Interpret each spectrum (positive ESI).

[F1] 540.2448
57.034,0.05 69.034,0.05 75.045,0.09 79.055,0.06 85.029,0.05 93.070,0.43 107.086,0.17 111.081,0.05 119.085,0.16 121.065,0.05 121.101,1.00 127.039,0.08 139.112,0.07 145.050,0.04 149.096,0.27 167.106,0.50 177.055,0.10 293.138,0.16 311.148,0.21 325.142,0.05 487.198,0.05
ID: Likely formula C26H34O11 ([M+NH4]+, ion C26H38NO11+). (p = 0.99). RT 5.6 min.
Annotated peaks: 57.034 C3H5O+ | 69.034 C4H5O+ | 75.045 C3H7O2+ | 79.055 C6H7+ | 85.029 C4H5O2+ | 93.070 C7H9+ | 107.086 C8H11+ | 111.081 C7H11O+ | 119.085 C9H11+ | 121.065 C8H9O+ | 121.101 C9H13+ | 127.039 C6H7O3+ | 139.112 C9H15O+ | 145.050 C6H9O4+ | 149.096 C10H13O+ | 167.106 C10H15O2+ | 177.055 C10H9O3+ | 293.138 C16H21O5+ | 311.148 C16H23O6+ | 487.198 C26H31O9+ loss of 2 H2O + NH3

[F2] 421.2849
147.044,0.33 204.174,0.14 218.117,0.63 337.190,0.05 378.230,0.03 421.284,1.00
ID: The ion is C27H37N2O2+. (p = 0.99). RT 5.8 min.
Annotated peaks: 147.044 C9H7O2+ | 204.174 C14H22N+ | 218.117 C13H16NO2+ | 337.190 C21H25N2O2+ loss of C6H12 | 421.284 C27H37N2O2+ (precursor)

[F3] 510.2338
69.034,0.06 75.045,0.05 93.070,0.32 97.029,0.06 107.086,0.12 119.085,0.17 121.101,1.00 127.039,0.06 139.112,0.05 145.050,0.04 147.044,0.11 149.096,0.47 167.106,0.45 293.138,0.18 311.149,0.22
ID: Likely formula C25H32O10 ([M+NH4]+, ion C25H36NO10+). (p = 0.98). RT 5.6 min.
Annotated peaks: 69.034 C4H5O+ | 75.045 C3H7O2+ | 93.070 C7H9+ | 97.029 C5H5O2+ | 107.086 C8H11+ | 119.085 C9H11+ | 121.101 C9H13+ | 127.039 C6H7O3+ | 139.112 C9H15O+ | 145.050 C6H9O4+ | 147.044 C9H7O2+ | 149.096 C10H13O+ | 167.106 C10H15O2+ | 293.138 C16H21O5+ | 311.149 C16H23O6+ loss of C9H13NO4

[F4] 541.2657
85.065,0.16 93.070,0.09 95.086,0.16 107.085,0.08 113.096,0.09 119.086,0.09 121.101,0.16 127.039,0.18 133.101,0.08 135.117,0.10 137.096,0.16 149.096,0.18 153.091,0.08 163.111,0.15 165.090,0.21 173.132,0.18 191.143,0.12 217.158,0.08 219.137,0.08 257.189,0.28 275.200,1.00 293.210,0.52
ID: The ion is C27H41O11+. (p = 0.91). RT 5.6 min.
Annotated peaks: 85.065 C5H9O+ | 93.070 C7H9+ | 95.086 C7H11+ | 107.085 C8H11+ | 113.096 C7H13O+ | 119.086 C9H11+ | 121.101 C9H13+ | 127.039 C6H7O3+ | 133.101 C10H13+ | 135.117 C10H15+ | 137.096 C9H13O+ | 149.096 C10H13O+ | 153.091 C9H13O2+ | 163.111 C11H15O+ | 173.132 C13H17+ | 191.143 C13H19O+ | 219.137 C14H19O2+ | 275.200 C18H27O2+ | 293.210 C18H29O3+

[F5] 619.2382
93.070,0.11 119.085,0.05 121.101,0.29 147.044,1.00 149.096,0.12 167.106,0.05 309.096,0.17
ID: The ion is C31H39O13+. (p = 0.93). RT 5.6 min.
Annotated peaks: 93.070 C7H9+ | 119.085 C9H11+ | 121.101 C9H13+ | 147.044 C9H7O2+ | 149.096 C10H13O+ | 167.106 C10H15O2+ | 309.096 C15H17O7+

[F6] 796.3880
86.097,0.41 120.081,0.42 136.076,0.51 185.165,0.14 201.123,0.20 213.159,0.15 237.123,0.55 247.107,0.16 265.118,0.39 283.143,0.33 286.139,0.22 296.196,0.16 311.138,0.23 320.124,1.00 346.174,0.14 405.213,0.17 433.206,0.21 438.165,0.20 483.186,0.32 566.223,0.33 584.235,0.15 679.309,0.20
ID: Likely formula C39H53N7O11 ([M+H]+, ion C39H54N7O11+). Likely class: Carboxylic acids and derivatives. (p = 0.99). RT 6.0 min.
Candidates for C39H53N7O11 [M+H]+, with the chance of each: Cyclo(aspartylleucylthreonylvalyltyrosylphenylalanylglycyl), CC(C)CC1NC(=O)C(CC(=O)O)NC(=O)CNC(=O)C(Cc2ccccc2)NC(=O)C(Cc2ccc(O)cc2)NC(=O)C(C(C)O)NC(=O)C(C(C)C)NC1=O: 18% | CCC(C)C1NC(=O)C(CC(=O)O)NC(=O)CNC(=O)C(Cc2ccccc2)NC(=O)C(Cc2ccc(O)cc2)NC(=O)C(C(C)O)NC(=O)C(C(C)C)NC1=O (in silico): 3% | not listed: 79%
Annotated peaks: 86.097 C5H12N+ | 120.081 C8H10N+ | 136.076 C8H10NO+ | 185.165 C10H21N2O+ | 201.123 C9H17N2O3+ | 213.159 C11H21N2O2+ | 237.123 C12H17N2O3+ | 247.107 C11H13N5O2+• | 265.118 C13H17N2O4+ | 286.139 C12H20N3O5+ | 296.196 C13H24N6O2+• | 320.124 C15H18N3O5+ | 483.186 C23H31O11+ | 584.235 C28H34N5O9+ | 679.309 C34H43N6O9+ loss of C5H11NO2

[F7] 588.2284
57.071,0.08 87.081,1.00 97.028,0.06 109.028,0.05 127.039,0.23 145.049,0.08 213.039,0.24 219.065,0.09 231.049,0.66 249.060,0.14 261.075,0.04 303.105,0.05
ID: Likely formula C26H34O14 ([M+NH4]+, ion C26H38NO14+). (p = 0.98). RT 5.7 min.
Annotated peaks: 57.071 C4H9+ | 87.081 C5H11O+ | 97.028 C5H5O2+ | 109.028 C6H5O2+ | 127.039 C6H7O3+ | 145.049 C6H9O4+ | 213.039 C9H9O6+ | 219.065 C12H11O4+ | 231.049 C9H11O7+ | 249.060 C9H13O8+ | 261.075 C14H13O5+

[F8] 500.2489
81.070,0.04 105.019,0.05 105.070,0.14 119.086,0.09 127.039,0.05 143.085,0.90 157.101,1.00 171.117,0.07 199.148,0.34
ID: Likely formula C24H34O10 ([M+NH4]+, ion C24H38NO10+). Likely class: Prenol lipids. (p = 0.95). RT 5.8 min.
Annotated peaks: 81.070 C6H9+ | 105.019 C3H5O4+ | 105.070 C8H9+ | 119.086 C9H11+ | 127.039 C6H7O3+ | 143.085 C11H11+ | 157.101 C12H13+ | 171.117 C13H15+ | 199.148 C15H19+

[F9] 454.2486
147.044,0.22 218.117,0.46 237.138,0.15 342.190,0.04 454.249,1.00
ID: Formula C29H31N3O2 ([M+H]+), rings plus double bonds: 16. No structure assigned. RT 5.6 min.
Annotated peaks: 147.044 C9H7O2+ | 218.117 C13H16NO2+ | 237.138 C16H17N2+ | 454.249 C29H32N3O2+ (precursor)

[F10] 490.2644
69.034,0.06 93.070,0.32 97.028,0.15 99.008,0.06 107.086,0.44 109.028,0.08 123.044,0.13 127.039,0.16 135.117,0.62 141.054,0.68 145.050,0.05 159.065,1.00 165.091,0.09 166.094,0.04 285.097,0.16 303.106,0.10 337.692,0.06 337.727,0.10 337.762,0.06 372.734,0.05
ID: Likely formula C23H36O10 ([M+NH4]+, ion C23H40NO10+). (p = 0.99). RT 5.8 min.
Annotated peaks: 69.034 C4H5O+ | 93.070 C7H9+ | 97.028 C5H5O2+ | 99.008 C4H3O3+ | 107.086 C8H11+ | 109.028 C6H5O2+ | 123.044 C7H7O2+ | 127.039 C6H7O3+ | 135.117 C10H15+ | 141.054 C7H9O3+ | 145.050 C6H9O4+ | 159.065 C7H11O4+ | 165.091 C10H13O2+ | 285.097 C13H17O7+

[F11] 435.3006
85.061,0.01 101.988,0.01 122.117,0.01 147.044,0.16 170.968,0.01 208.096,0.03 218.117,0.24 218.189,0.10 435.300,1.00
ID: The ion is C28H39N2O2+. (p = 1.00). RT 6.0 min.
Annotated peaks: 147.044 C9H7O2+ | 218.117 C13H16NO2+ | 435.300 C28H39N2O2+ (precursor)

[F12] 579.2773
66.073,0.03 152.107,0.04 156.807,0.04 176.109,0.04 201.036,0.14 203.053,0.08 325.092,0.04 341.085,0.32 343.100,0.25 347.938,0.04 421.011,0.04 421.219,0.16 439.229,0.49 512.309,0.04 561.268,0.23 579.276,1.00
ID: Likely formula C28H44O11 ([M+Na]+, ion C28H44NaO11+). (p = 0.94). RT 5.9 min.
Annotated peaks: 201.036 C6H10NaO6+ | 203.053 C6H12NaO6+ | 325.092 C15H17O8+ | 341.085 C13H18NaO9+ | 343.100 C13H20NaO9+ | 421.219 C21H34NaO7+ loss of C7H10O4 | 439.229 C21H36NaO8+ loss of C7H8O3 | 561.268 C28H42NaO10+ loss of H2O | 579.276 C28H44NaO11+ (precursor)

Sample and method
Source: Citrus limonia
Instrument: Orbitrap Fusion
Material: stem
Setting: botanical garden, adult live plants
Dataset: UM Matthaei botanical garden & Herbarium
Tags: Plant peptides
Accession: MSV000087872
